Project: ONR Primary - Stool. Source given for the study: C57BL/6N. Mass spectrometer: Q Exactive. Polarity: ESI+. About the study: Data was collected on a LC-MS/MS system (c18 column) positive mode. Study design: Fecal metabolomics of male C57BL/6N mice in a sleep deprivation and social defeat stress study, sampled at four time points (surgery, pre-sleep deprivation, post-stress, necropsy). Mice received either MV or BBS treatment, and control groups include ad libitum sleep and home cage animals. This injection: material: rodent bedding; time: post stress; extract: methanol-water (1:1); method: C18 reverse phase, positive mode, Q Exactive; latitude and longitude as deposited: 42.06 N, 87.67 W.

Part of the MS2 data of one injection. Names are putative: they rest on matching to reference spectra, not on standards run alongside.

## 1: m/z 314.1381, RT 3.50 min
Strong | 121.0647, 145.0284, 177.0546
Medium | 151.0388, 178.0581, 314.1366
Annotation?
C18H19NO4, seen as [M+H]+. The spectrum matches feruloyltyramine, COc1cc(C=CC(=O)NCCc2ccc(O)cc2)ccc1O (MSI level 2). Compound class: Benzenoids > Phenols.
Assigned peaks: 314.1366 precursor | 177.0546 C10H9O3+ feruloyl acylium | 145.0284 C9H5O2+ (loss of C9H15NO2) | 121.0647 C8H9O+ (piece *CCc1ccc(O)cc1)

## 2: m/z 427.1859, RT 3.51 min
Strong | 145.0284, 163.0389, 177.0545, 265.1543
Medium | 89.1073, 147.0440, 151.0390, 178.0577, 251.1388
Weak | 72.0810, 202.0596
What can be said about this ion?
Likely formula C23H26N2O6 ([M+H]+, ion C23H27N2O6+). Class: Phenols.
Assigned peaks: 265.1543 C14H21N2O3+ (loss of C9H6O3) | 251.1388 C13H19N2O3+ (loss of C10H8O3) | 177.0545 C10H9O3+ | 163.0389 C9H7O3+ | 151.0390 C8H7O3+ | 147.0440 C9H7O2+ | 145.0284 C9H5O2+ | 89.1073 C4H13N2+ | 72.0810 C4H10N+
Structure candidates for C23H26N2O6 [M+H]+, most likely first: COc1cc(C=CC(=O)NCCCCNC(=O)C=Cc2ccc(O)c(O)c2)ccc1O (in silico): 20% | not listed: 80%

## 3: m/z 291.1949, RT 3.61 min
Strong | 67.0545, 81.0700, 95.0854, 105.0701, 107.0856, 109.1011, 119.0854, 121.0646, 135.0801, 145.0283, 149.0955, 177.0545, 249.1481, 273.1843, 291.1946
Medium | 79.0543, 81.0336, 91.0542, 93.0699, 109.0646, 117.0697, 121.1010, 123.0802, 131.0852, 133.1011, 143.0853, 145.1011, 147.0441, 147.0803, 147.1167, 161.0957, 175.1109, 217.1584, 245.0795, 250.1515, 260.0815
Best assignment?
Composition C18H27O3+; not identified further.
Assigned peaks: 291.1946 precursor | 273.1843 C18H25O2+ (loss of H2O) | 249.1481 C15H21O3+ (loss of C3H6) | 217.1584 C15H21O+ (loss of C3H6O2) | 177.0545 C10H9O3+ (loss of C8H18) | 175.1109 C12H15O+ (loss of C6H12O2) | 161.0957 C11H13O+ (loss of C7H14O2) | 149.0955 C10H13O+ (loss of C8H14O2) | 147.1167 C11H15+ (loss of C7H12O3) | 147.0803 C10H11O+ (loss of C8H16O2) | 147.0441 C9H7O2+ (loss of C9H20O) | 145.1011 C11H13+ (loss of C7H14O3) | 145.0283 C9H5O2+ (loss of C9H22O) | 143.0853 C11H11+ (loss of C7H16O3) | 135.0801 C9H11O+ (loss of C9H16O2) | 133.1011 C10H13+ (loss of C8H14O3) | 131.0852 C10H11+ (loss of C8H16O3) | 123.0802 C8H11O+ (loss of C10H16O2) | 121.1010 C9H13+ (loss of C9H14O3) | 121.0646 C8H9O+ (loss of C10H18O2) | 119.0854 C9H11+ (loss of C9H16O3) | 117.0697 C9H9+ (loss of C9H18O3) | 109.1011 C8H13+ (loss of C10H14O3) | 109.0646 C7H9O+ (loss of C11H18O2) | 107.0856 C8H11+ (loss of C10H16O3) | 105.0701 C8H9+ (loss of C10H18O3) | 95.0854 C7H11+ (loss of C11H16O3) | 93.0699 C7H9+ (loss of C11H18O3) | 91.0542 C7H7+ | 81.0700 C6H9+ | 81.0336 C5H5O+ | 79.0543 C6H7+ | 67.0545 C5H7+

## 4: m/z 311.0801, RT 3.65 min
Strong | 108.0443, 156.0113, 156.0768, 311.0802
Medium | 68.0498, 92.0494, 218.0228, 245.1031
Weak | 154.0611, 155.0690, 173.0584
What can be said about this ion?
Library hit: Sulfadimethoxine; C12H14N4O4S; [M+H]+; c1(OC)nc(NS(=O)(=O)c2ccc(N)cc2)cc(OC)n1. (Benzenoids > Benzene and substituted derivatives).
Assigned peaks: 311.0802 precursor | 245.1031 C12H13N4O2+ (loss of H2O2S) | 218.0228 C6H8N3O4S+ (piece *S(=O)(=O)Nc1cc(OC)nc(OC)n1) | 156.0768 C6H10N3O2+ (piece *Nc1cc(OC)nc(OC)n1) | 156.0113 C6H6NO2S+ (piece *S(=O)(=O)c1ccc(N)cc1) | 154.0611 C6H8N3O2+ (piece *Nc1cc(OC)nc(OC)n1) | 108.0443 C6H6NO+ | 92.0494 C6H6N+ (piece *c1ccc(N)cc1)

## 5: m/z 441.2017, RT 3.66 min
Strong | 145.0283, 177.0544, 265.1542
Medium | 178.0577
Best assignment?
[M+H]+, C24H28N2O6, C(CCCNC(=O)C=Cc1ccc(O)c(OC)c1)NC(=O)C=Cc1ccc(O)c(OC)c1, Diferuloyl putrescine [level 2]. Compound class: Benzenoids > Phenols.
Assigned peaks: 265.1542 C14H21N2O3+ (piece *NCCCCNC(=O)C=Cc1ccc(O)c(OC)c1) | 177.0544 C10H9O3+ feruloyl acylium | 145.0283 C9H5O2+

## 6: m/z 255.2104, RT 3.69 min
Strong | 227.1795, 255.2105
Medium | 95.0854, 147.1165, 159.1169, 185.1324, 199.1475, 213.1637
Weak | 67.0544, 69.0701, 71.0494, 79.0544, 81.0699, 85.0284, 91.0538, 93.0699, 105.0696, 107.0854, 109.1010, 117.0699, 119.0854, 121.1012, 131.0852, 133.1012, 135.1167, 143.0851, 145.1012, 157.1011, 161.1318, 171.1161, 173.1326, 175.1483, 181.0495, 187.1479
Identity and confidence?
Composition C19H27+; not identified further.
Assigned peaks: 255.2105 precursor | 227.1795 C17H23+ (loss of C2H4) | 213.1637 C16H21+ (loss of C3H6) | 199.1475 C15H19+ (loss of C4H8) | 187.1479 C14H19+ (loss of C5H8) | 185.1324 C14H17+ (loss of C5H10) | 175.1483 C13H19+ (loss of C6H8) | 173.1326 C13H17+ (loss of C6H10) | 171.1161 C13H15+ (loss of C6H12) | 161.1318 C12H17+ (loss of C7H10) | 159.1169 C12H15+ (loss of C7H12) | 157.1011 C12H13+ (loss of C7H14) | 147.1165 C11H15+ (loss of C8H12) | 145.1012 C11H13+ (loss of C8H14) | 143.0851 C11H11+ (loss of C8H16) | 135.1167 C10H15+ (loss of C9H12) | 133.1012 C10H13+ (loss of C9H14) | 131.0852 C10H11+ (loss of C9H16) | 121.1012 C9H13+ (loss of C10H14) | 119.0854 C9H11+ (loss of C10H16) | 117.0699 C9H9+ (loss of C10H18) | 109.1010 C8H13+ (loss of C11H14) | 107.0854 C8H11+ (loss of C11H16) | 105.0696 C8H9+ (loss of C11H18) | 95.0854 C7H11+ (loss of C12H16) | 93.0699 C7H9+ (loss of C12H18) | 91.0538 C7H7+ (loss of C12H20) | 81.0699 C6H9+ (loss of C13H18) | 79.0544 C6H7+ (loss of C13H20) | 69.0701 C5H9+ (loss of C14H18) | 67.0544 C5H7+ (loss of C14H20)

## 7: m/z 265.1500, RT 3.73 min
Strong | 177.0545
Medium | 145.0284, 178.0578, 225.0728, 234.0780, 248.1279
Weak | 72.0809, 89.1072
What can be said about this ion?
Not annotated.

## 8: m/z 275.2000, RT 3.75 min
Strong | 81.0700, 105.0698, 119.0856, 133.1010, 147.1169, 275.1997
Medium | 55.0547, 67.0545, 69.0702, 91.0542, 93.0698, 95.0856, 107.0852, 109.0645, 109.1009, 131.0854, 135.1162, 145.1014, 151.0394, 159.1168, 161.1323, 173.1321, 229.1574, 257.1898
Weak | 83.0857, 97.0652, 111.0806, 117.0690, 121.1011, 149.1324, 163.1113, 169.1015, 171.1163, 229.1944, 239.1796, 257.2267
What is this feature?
Composition C18H27O2+; not identified further. Class: Fatty Acyls.
Assigned peaks: 275.1997 precursor | 257.1898 C18H25O+ (loss of H2O) | 239.1796 C18H23+ (loss of 2 H2O) | 229.1944 C17H25+ (loss of CH2O2) | 173.1321 C13H17+ (loss of C5H10O2) | 171.1163 C13H15+ (loss of C5H12O2) | 163.1113 C11H15O+ (loss of C7H12O) | 161.1323 C12H17+ (loss of C6H10O2) | 159.1168 C12H15+ (loss of C6H12O2) | 149.1324 C11H17+ (loss of C7H10O2) | 147.1169 C11H15+ (loss of C7H12O2) | 145.1014 C11H13+ (loss of C7H14O2) | 135.1162 C10H15+ (loss of C8H12O2) | 133.1010 C10H13+ (loss of C8H14O2) | 131.0854 C10H11+ (loss of C8H16O2) | 121.1011 C9H13+ (loss of C9H14O2) | 119.0856 C9H11+ (loss of C9H16O2) | 117.0690 C9H9+ (loss of C9H18O2) | 111.0806 C7H11O+ (loss of C11H16O) | 109.1009 C8H13+ (loss of C10H14O2) | 109.0645 C7H9O+ (loss of C11H18O) | 107.0852 C8H11+ (loss of C10H16O2) | 105.0698 C8H9+ (loss of C10H18O2) | 97.0652 C6H9O+ (loss of C12H18O) | 95.0856 C7H11+ (loss of C11H16O2) | 93.0698 C7H9+ (loss of C11H18O2) | 91.0542 C7H7+ (loss of C11H20O2) | 83.0857 C6H11+ (loss of C12H16O2) | 81.0700 C6H9+ (loss of C12H18O2) | 69.0702 C5H9+ | 67.0545 C5H7+ | 55.0547 C4H7+

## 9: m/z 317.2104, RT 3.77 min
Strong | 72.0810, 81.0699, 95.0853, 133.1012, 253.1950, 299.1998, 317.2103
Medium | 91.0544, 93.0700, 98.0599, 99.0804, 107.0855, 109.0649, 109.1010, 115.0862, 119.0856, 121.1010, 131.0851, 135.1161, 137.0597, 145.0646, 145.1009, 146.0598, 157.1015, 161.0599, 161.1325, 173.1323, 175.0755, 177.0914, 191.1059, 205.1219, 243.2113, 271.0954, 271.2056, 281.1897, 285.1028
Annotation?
Composition C20H29O3+; not identified further.
Assigned peaks: 317.2103 precursor | 299.1998 C20H27O2+ (loss of H2O) | 281.1897 C20H25O+ (loss of 2 H2O) | 271.2056 C19H27O+ (loss of CH2O2) | 253.1950 C19H25+ (loss of CH2O2 + H2O) | 243.2113 C18H27+ (loss of C2H2O3) | 205.1219 C13H17O2+ (loss of C7H12O) | 191.1059 C12H15O2+ (loss of C8H14O) | 177.0914 C11H13O2+ (loss of C9H16O) | 175.0755 C11H11O2+ (loss of C9H18O) | 173.1323 C13H17+ (loss of C7H12O3) | 161.1325 C12H17+ (loss of C8H12O3) | 161.0599 C10H9O2+ (loss of C10H20O) | 157.1015 C12H13+ (loss of C8H16O3) | 145.1009 C11H13+ (loss of C9H16O3) | 145.0646 C10H9O+ (loss of C10H20O2) | 137.0597 C8H9O2+ (loss of C12H20O) | 135.1161 C10H15+ (loss of C10H14O3) | 133.1012 C10H13+ (loss of C10H16O3) | 131.0851 C10H11+ (loss of C10H18O3) | 121.1010 C9H13+ (loss of C11H16O3) | 119.0856 C9H11+ (loss of C11H18O3) | 109.1010 C8H13+ | 109.0649 C7H9O+ | 107.0855 C8H11+ | 99.0804 C6H11O+ | 95.0853 C7H11+ | 93.0700 C7H9+ | 91.0544 C7H7+ | 81.0699 C6H9+
Structure candidates, most likely first: Helioscopinolide a, CC1=C2C=C3CCC4C(C)(C)C(O)CCC4(C)C3CC2OC1=O as [M+H]+: 6% | CC1(C(=O)O)CCCC2(C)C3CCC4CC3(CCC12)CC4C(=O)O as [M+H-H2O]+: 5% | CC1C2=CC(=O)OC2(O)CC2C1CCC1C(C)(C)CCC(O)C21C as [M+H-H2O]+: 3% | not listed: 86%

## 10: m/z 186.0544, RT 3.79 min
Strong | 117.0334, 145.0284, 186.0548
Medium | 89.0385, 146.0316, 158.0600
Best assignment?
Composition C11H8NO2+; not identified further.
Assigned peaks: 186.0548 precursor | 158.0600 C10H8NO+ (loss of CO) | 145.0284 C9H5O2+ (loss of C2H3N) | 117.0334 C8H5O+ (loss of C3H3NO) | 89.0385 C7H5+ (loss of C4H3NO2)

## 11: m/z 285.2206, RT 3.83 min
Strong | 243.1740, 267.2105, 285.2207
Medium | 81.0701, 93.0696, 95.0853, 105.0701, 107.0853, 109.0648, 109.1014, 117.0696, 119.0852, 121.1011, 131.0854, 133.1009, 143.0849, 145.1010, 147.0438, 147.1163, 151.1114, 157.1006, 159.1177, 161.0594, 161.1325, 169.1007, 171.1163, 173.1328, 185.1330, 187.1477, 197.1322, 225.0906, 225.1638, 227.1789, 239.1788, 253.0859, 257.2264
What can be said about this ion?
Composition C20H29O+; not identified further.
Assigned peaks: 285.2207 precursor | 267.2105 C20H27+ (loss of H2O) | 257.2264 C19H29+ (loss of CO) | 243.1740 C17H23O+ (loss of C3H6) | 239.1788 C18H23+ (loss of C2H6O) | 227.1789 C17H23+ (loss of C3H6O) | 225.1638 C17H21+ (loss of C3H8O) | 197.1322 C15H17+ (loss of C5H12O) | 187.1477 C14H19+ (loss of C6H10O) | 185.1330 C14H17+ (loss of C6H12O) | 173.1328 C13H17+ (loss of C7H12O) | 171.1163 C13H15+ (loss of C7H14O) | 169.1007 C13H13+ (loss of C7H16O) | 161.1325 C12H17+ (loss of C8H12O) | 159.1177 C12H15+ (loss of C8H14O) | 157.1006 C12H13+ (loss of C8H16O) | 151.1114 C10H15O+ (loss of C10H14) | 147.1163 C11H15+ (loss of C9H14O) | 145.1010 C11H13+ (loss of C9H16O) | 143.0849 C11H11+ (loss of C9H18O) | 133.1009 C10H13+ (loss of C10H16O) | 131.0854 C10H11+ (loss of C10H18O) | 121.1011 C9H13+ (loss of C11H16O) | 119.0852 C9H11+ (loss of C11H18O) | 117.0696 C9H9+ (loss of C11H20O) | 109.1014 C8H13+ (loss of C12H16O) | 109.0648 C7H9O+ (loss of C13H20) | 107.0853 C8H11+ (loss of C12H18O) | 105.0701 C8H9+ (loss of C12H20O) | 95.0853 C7H11+ (loss of C13H18O) | 93.0696 C7H9+ (loss of C13H20O) | 81.0701 C6H9+

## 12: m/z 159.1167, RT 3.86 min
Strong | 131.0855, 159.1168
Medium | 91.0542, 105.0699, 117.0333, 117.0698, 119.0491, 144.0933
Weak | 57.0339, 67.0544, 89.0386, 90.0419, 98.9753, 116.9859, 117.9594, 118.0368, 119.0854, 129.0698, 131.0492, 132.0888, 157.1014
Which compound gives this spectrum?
Composition C12H15+; not identified further. May be an in-source fragment.
Assigned peaks: 159.1168 precursor | 144.0933 C11H12+• | 131.0855 C10H11+ (loss of C2H4) | 129.0698 C10H9+ (loss of C2H6) | 119.0854 C9H11+ (loss of C3H4) | 117.0698 C9H9+ (loss of C3H6) | 105.0699 C8H9+ (loss of C4H6) | 91.0542 C7H7+ (loss of C5H8) | 89.0386 C7H5+ (loss of C5H10) | 67.0544 C5H7+ (loss of C7H8)
